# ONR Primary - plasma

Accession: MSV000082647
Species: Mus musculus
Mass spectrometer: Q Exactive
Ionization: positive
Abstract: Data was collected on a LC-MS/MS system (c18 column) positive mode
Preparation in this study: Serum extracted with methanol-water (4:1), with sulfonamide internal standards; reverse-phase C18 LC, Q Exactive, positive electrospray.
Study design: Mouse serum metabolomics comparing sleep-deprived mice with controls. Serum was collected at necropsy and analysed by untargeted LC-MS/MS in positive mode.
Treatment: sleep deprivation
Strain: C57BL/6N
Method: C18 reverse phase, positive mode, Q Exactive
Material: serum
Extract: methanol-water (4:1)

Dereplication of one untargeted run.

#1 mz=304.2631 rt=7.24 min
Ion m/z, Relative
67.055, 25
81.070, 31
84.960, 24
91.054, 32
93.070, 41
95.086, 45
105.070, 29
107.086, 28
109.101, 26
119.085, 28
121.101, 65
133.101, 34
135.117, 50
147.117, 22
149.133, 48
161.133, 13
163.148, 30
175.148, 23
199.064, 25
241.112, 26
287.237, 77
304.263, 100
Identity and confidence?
Ion formula C20H34NO+; adduct and structure open.

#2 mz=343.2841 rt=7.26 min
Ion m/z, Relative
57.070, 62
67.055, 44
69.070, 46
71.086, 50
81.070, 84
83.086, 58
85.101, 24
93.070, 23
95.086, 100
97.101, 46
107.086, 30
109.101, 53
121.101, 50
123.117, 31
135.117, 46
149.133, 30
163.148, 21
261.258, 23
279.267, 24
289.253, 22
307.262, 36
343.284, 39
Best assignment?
Level 3: related to the [M+H-H2O]+ ion of 16-hydroxypalmitic acid, O=C(O)CCCCCCCCCCCCCCCO, with +C4H8O2 (+88.0524 Da). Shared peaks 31, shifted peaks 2. That gives C20H39O4+. Treat the relationship as a lead only.

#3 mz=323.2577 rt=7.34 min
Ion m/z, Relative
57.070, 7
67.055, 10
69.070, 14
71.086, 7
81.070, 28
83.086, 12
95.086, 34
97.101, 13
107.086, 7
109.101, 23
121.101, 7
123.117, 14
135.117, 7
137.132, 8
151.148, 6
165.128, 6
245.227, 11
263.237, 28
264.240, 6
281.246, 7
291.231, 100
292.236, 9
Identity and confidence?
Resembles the [M+H-H2O]+ spectrum of FA 18:1;O methyl ester (m/z 295.2632); the precursor differs by +CO. 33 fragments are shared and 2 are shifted. Ion formula C20H35O3+. Treat the relationship as a lead only.

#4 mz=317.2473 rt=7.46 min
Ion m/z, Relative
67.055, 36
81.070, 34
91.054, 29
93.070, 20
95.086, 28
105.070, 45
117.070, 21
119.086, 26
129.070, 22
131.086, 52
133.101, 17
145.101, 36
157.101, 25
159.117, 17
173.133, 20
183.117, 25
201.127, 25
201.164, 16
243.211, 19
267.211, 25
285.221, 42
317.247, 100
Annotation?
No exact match. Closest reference: FA 20:4;O ([M+H-H2O]+ 303.2319), shifted by +14.0157 (+CH2). 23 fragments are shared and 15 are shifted. Ion formula C21H33O2+. Likely change: one more CH2 (methylated form or homolog). Treat the relationship as a lead only.

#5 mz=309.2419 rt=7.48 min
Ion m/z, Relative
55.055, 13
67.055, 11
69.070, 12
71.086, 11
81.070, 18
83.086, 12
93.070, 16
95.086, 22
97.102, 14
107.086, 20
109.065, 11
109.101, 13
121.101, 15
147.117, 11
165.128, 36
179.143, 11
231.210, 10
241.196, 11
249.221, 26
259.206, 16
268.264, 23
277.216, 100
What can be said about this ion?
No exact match. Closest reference: FA 18:1;O methyl ester ([M+H-H2O]+ 295.2632), shifted by +13.9793 (+O -H2). (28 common, 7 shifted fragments) Ion formula C19H33O3+. The link is tentative.
